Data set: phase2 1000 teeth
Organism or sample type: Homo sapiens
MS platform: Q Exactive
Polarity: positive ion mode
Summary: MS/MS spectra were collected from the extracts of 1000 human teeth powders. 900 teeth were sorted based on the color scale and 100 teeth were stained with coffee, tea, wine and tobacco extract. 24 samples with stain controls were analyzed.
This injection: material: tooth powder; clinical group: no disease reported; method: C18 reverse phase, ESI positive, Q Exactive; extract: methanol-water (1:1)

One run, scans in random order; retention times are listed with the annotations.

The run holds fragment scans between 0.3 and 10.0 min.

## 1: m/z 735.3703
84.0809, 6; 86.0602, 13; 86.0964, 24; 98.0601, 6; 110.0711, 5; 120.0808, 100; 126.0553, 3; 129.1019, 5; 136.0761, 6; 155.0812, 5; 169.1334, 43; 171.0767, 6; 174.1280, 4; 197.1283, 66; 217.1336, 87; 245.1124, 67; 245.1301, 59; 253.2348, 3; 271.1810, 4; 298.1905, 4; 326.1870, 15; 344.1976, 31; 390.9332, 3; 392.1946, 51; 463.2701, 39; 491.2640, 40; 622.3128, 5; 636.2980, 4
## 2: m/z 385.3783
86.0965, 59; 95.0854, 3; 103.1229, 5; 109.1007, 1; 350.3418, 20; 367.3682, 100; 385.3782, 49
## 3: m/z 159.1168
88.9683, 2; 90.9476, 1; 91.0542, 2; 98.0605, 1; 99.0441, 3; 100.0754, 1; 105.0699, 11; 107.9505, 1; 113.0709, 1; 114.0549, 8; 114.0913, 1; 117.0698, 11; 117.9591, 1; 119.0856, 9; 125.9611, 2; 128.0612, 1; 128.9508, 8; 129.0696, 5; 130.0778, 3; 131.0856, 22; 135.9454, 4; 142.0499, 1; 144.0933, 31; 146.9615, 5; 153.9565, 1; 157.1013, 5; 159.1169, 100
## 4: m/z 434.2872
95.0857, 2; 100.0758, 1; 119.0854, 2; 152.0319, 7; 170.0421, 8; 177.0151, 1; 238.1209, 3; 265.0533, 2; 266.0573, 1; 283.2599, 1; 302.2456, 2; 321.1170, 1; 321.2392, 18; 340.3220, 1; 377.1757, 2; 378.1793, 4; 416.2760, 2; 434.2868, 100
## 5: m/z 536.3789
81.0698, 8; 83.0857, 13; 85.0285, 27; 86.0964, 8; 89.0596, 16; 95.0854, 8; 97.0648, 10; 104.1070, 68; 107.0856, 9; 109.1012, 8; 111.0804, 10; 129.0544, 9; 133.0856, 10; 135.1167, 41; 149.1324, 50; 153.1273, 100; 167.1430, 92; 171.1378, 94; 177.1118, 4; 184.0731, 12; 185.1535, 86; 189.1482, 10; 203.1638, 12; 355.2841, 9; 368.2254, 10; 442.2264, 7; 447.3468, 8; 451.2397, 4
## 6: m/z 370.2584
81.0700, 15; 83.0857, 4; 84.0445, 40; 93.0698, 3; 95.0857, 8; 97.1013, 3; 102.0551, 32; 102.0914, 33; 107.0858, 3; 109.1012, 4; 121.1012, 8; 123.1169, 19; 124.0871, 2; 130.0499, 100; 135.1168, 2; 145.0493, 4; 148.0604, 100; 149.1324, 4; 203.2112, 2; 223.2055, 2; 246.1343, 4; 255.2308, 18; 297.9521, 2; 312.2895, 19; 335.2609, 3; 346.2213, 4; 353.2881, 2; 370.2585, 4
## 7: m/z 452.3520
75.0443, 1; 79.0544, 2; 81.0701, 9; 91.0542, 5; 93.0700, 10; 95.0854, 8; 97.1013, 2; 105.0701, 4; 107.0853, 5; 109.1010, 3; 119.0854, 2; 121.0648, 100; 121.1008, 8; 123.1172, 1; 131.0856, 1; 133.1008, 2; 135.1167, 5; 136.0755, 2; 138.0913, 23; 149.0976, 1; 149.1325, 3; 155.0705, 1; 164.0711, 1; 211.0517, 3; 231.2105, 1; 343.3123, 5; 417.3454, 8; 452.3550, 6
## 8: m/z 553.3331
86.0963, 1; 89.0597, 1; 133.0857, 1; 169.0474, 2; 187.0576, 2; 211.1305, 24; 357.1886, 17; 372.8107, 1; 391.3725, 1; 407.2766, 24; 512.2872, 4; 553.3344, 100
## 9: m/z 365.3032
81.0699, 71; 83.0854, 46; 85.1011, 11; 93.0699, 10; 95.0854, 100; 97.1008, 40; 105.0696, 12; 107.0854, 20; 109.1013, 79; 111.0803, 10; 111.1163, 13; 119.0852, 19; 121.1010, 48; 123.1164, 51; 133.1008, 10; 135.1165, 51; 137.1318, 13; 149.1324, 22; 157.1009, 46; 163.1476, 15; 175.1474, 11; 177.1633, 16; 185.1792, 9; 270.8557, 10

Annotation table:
1 (735.3703): C38H51N6O9+; most likely C38H50N6O9 as [M+H]+. No structure assigned. Class: Carboxylic acids and derivatives. Observed at 2.7 min.
Chance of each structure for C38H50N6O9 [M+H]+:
- 0.18 CC(C)C(N)C(=O)N1CCCC1C(=O)NC(Cc1ccccc1)C(=O)NC(Cc1ccccc1)C(=O)N1CCCC1C(=O)NC(CCC(=O)O)C(=O)O (in silico)
- 0.82 none of these
Peak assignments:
- 84.0809 = C5H10N+
- 86.0602 = C4H8NO+
- 86.0964 = C5H12N+
- 98.0601 = C5H8NO+
- 110.0711 = C5H8N3+
- 120.0808 = C8H10N+
- 129.1019 = C6H13N2O+
- 136.0761 = C8H10NO+
- 155.0812 = C7H11N2O2+
- 169.1334 = C9H17N2O+
- 171.0767 = C7H11N2O3+
- 197.1283 = C10H17N2O2+
- 217.1336 = C13H17N2O+
- 245.1124 = C10H17N2O5+
- 271.1810 = C17H23N2O+
- 298.1905 = C18H24N3O+
- 326.1870 = C19H24N3O2+
- 344.1976 = C19H26N3O3+
- 622.3128 = C34H44N3O8+
2 (385.3783): C23H49N2O2+; most likely C23H48N2O2 as [M+H]+. No structure assigned. Class: Fatty Acyls. Observed at 4.4 min.
Chance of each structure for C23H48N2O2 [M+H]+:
- 0.06 CCCCCCC(O)CCCCCCCCCCC(=O)NCCCCCN (in silico)
- 0.03 CCCCCCCCC(O)CCCCCCCCC(=O)NCCCCCN (in silico)
- 0.03 CCCCCCCCCCCC(O)CCCCCC(=O)NCCCCCN (in silico)
- 0.03 CCCCCCCCCC(O)CCCCCCCC(=O)NCCCCCN (in silico)
- 0.85 none of these
Peak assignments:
- 86.0965 = C5H12N+
- 103.1229 = C5H15N2+
- 350.3418 = C23H44NO+ (loss of H2O + NH3)
- 367.3682 = C23H47N2O+ (loss of H2O)
- 385.3782 = C23H49N2O2+ (precursor)
3 (159.1168): Composition C12H15+; not identified further. Observed at 2.8 min.
Chance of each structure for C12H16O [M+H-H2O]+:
- 0.09 4,6-dimethyl-1,2,3,4-tetrahydronaphthalen-1-ol, Cc1ccc2c(c1)C(C)CCC2O
- 0.09 1,6-dimethyl-3,4-dihydro-2H-naphthalen-1-ol, Cc1ccc2c(c1)CCCC2(C)O
- 0.05 4,5-dimethyl-1,2,3,4-tetrahydronaphthalen-1-ol, Cc1cccc2c1C(C)CCC2O
- 0.03 2,2,5-trimethyl-1,3-dihydroinden-1-ol, Cc1ccc2c(c1)CC(C)(C)C2O
- 0.74 none of these
Peak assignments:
- 91.0542 = C7H7+ (loss of C5H8)
- 105.0699 = C8H9+ (loss of C4H6)
- 117.0698 = C9H9+ (loss of C3H6)
- 119.0856 = C9H11+ (loss of C3H4)
- 129.0696 = C10H9+ (loss of C2H6)
- 130.0778 = C10H10+•
- 131.0856 = C10H11+ (loss of C2H4)
- 144.0933 = C11H12+•
- 159.1169 = C12H15+ (precursor)
4 (434.2872): Composition C23H41NNaO5+; not identified further. Observed at 5.8 min.
Peak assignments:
- 95.0857 = C7H11+
- 100.0758 = C5H10NO+
- 119.0854 = C9H11+
- 152.0319 = C5H7NNaO3+
- 170.0421 = C5H9NNaO4+
- 177.0151 = C7H6NaO4+
- 302.2456 = C18H33NNaO+
- 321.2392 = C18H34NaO3+
- 416.2760 = C23H39NNaO4+ (loss of H2O)
- 434.2868 = C23H41NNaO5+ (precursor)
5 (536.3789): Composition C27H54NO9+; not identified further. Observed at 5.8 min.
Peak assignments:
- 81.0698 = C6H9+
- 83.0857 = C6H11+
- 85.0285 = C4H5O2+
- 89.0596 = C4H9O2+
- 95.0854 = C7H11+
- 97.0648 = C6H9O+
- 107.0856 = C8H11+
- 109.1012 = C8H13+
- 111.0804 = C7H11O+
- 129.0544 = C6H9O3+
- 133.0856 = C6H13O3+
- 135.1167 = C10H15+
- 149.1324 = C11H17+
- 153.1273 = C10H17O+
- 167.1430 = C11H19O+
- 171.1378 = C10H19O2+
- 184.0731 = C9H12O4+•
- 185.1535 = C11H21O2+
- 189.1482 = C10H21O3+
- 203.1638 = C11H23O3+
- 355.2841 = C21H39O4+
6 (370.2584): C20H36NO5+; most likely C20H35NO5 as [M+H]+. No structure assigned. Class: Carboxylic acids and derivatives. Observed at 5.0 min.
Peak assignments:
- 81.0700 = C6H9+
- 83.0857 = C6H11+
- 84.0445 = C4H6NO+
- 95.0857 = C7H11+
- 102.0551 = C4H8NO2+
- 102.0914 = C5H12NO+
- 121.1012 = C9H13+
- 123.1169 = C9H15+
- 130.0499 = C5H8NO3+
- 148.0604 = C5H10NO4+
- 255.2308 = C16H31O2+
- 370.2585 = C20H36NO5+ (precursor)
7 (452.3520): C30H46NO2+; most likely C30H45NO2 as [M+H]+. No structure assigned. Class: Phenols. Observed at 6.5 min.
Peak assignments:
- 81.0701 = C6H9+
- 91.0542 = C7H7+
- 93.0700 = C7H9+
- 95.0854 = C7H11+
- 105.0701 = C8H9+
- 107.0853 = C8H11+
- 121.0648 = C8H9O+
- 121.1008 = C9H13+
- 135.1167 = C10H15+
- 138.0913 = C8H12NO+
- 452.3550 = C30H46NO2+ (precursor)
8 (553.3331): C28H50NaO9+; most likely C28H50O9 as [M+Na]+. No structure assigned. Class: Fatty Acyls. Observed at 5.8 min.
Chance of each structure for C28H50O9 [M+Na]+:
- 0.12 CCCCCCC=CCC(CC(=O)OC(CCCCCCC)CC(=O)O)OC1OC(C)C(O)C(O)C1O
- 0.11 CCCCCCCC=CC(CC(=O)O)OC(=O)CC(CCCCCCC)OC1OC(C)C(O)C(O)C1O (in silico)
- 0.77 none of these
Peak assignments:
- 89.0597 = C4H9O2+
- 169.0474 = C6H10NaO4+
- 187.0576 = C6H12NaO5+
- 211.1305 = C10H20NaO3+
- 357.1886 = C16H30NaO7+
- 407.2766 = C22H40NaO5+
- 553.3344 = C28H50NaO9+ (precursor)
9 (365.3032): Composition C23H41O3+; not identified further. Observed at 6.7 min.
Peak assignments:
- 81.0699 = C6H9+
- 83.0854 = C6H11+
- 85.1011 = C6H13+
- 93.0699 = C7H9+
- 95.0854 = C7H11+
- 97.1008 = C7H13+
- 105.0696 = C8H9+
- 107.0854 = C8H11+
- 109.1013 = C8H13+
- 111.0803 = C7H11O+
- 111.1163 = C8H15+
- 119.0852 = C9H11+
- 121.1010 = C9H13+
- 123.1164 = C9H15+
- 133.1008 = C10H13+
- 135.1165 = C10H15+
- 137.1318 = C10H17+
- 149.1324 = C11H17+
- 157.1009 = C12H13+
- 163.1476 = C12H19+
- 175.1474 = C13H19+
- 177.1633 = C13H21+
